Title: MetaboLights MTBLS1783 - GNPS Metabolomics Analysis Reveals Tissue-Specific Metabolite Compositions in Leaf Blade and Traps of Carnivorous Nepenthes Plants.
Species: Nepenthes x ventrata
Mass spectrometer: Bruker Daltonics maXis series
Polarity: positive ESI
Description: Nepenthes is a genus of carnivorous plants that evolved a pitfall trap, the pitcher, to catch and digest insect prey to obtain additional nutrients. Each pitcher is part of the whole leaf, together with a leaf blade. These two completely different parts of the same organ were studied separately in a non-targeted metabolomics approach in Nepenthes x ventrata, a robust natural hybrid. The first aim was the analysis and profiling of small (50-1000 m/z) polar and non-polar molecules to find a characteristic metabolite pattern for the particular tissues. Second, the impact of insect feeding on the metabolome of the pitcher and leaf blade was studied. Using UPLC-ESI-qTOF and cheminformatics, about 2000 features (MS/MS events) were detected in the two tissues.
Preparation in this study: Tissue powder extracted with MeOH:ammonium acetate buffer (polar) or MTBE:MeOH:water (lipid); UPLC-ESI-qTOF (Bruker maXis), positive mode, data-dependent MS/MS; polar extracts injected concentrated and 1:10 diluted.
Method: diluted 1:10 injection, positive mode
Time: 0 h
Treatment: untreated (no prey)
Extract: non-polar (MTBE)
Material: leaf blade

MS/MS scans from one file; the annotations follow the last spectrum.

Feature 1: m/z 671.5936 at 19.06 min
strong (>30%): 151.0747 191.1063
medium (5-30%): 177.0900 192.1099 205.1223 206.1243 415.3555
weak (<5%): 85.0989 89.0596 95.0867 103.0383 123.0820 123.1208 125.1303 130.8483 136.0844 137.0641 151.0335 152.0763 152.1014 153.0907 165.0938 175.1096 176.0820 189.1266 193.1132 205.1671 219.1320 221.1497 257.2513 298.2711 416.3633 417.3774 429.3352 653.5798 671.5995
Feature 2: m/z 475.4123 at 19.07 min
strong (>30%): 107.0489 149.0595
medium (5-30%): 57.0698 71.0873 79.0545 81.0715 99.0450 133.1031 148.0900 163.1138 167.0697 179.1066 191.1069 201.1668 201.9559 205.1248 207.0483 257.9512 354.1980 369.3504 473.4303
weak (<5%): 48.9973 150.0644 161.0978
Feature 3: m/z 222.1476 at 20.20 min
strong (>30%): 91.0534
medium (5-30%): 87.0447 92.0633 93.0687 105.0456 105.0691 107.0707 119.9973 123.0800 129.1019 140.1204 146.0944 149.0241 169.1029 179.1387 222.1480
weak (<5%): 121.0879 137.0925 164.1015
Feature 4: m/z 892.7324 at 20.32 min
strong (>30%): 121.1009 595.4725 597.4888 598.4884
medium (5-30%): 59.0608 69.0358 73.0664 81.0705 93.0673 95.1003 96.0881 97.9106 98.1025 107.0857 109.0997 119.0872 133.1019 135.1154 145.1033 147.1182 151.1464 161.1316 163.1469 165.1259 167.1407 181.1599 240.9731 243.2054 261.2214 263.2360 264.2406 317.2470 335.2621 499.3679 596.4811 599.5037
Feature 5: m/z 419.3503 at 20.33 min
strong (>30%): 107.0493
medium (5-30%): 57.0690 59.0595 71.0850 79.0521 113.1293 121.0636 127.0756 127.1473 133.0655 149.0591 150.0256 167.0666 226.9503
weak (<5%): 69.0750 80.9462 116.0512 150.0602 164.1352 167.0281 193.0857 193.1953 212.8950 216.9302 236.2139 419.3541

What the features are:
1 (671.5936): Ion formula probably C44H79O4+.
Peaks: 671.5995: C44H79O4+ precursor; 415.3555: C28H47O2+; 205.1223: C13H17O2+; 191.1063: C12H15O2+; 177.0900: C11H13O2+; 151.0747: C9H11O2+
2 (475.4123): Ion C31H55O3+, likely [M+H]+ of C31H54O3; structure open. Likely class: Fatty Acyls. Confidence 0.95.
Peaks: 369.3504: C27H45+; 191.1069: C12H15O2+; 179.1066: C11H15O2+; 167.0697: C9H11O3+; 149.0595: C9H9O2+; 107.0489: C7H7O+; 79.0545: C6H7+; 57.0698: C4H9+
Ranked candidates for C31H54O3 [M+H]+: octadecyl 3-(3-tert-butyl-4-hydroxyphenyl)propanoate, CCCCCCCCCCCCCCCCCCOC(=O)CCc1ccc(O)c(C(C)(C)C)c1 0.62; tetradecyl 3-(3,5-ditert-butyl-4-hydroxyphenyl)propanoate, CCCCCCCCCCCCCCOC(=O)CCc1cc(C(C)(C)C)c(O)c(C(C)(C)C)c1 0.04; other 0.34
3 (222.1476): Ion formula C13H20NO2+; adduct and structure open.
Peaks: 222.1480: C13H20NO2+ precursor; 123.0800: C8H11O+ loss of C5H9NO; 105.0691: C8H9+; 91.0534: C7H7+; 87.0447: C4H7O2+
4 (892.7324): [M+NH4]+ of TG 54:8, C57H94O6 (rule-based lipid annotation). Sum composition; the individual chains are not resolved.
Peaks: 599.5037: C39H67O4+; 597.4888: C39H65O4+; 596.4811: C39H64O4+•; 595.4725: C39H63O4+; 335.2621: C24H33N+•; 317.2470: C21H33O2+; 263.2360: C18H31O+; 261.2214: C18H29O+; 161.1316: C12H17+; 133.1019: C10H13+; 121.1009: C9H13+; 107.0857: C8H11+; 81.0705: C6H9+
5 (419.3503): Ion C27H47O3+, likely [M+H]+ of C27H46O3; structure open. Likely class: Fatty Acyls.
Peaks: 419.3541: C27H47O3+ precursor; 193.1953: C14H25+; 193.0857: C11H13O3+; 149.0591: C9H9O2+; 133.0655: C9H9O+; 127.1473: C9H19+; 127.0756: C7H11O2+; 107.0493: C7H7O+; 71.0850: C5H11+; 57.0690: C4H9+
Ranked candidates for C27H46O3 [M+H]+: octadecyl 3-(4-hydroxyphenyl)propanoate, CCCCCCCCCCCCCCCCCCOC(=O)CCc1ccc(O)cc1 0.16; other 0.84
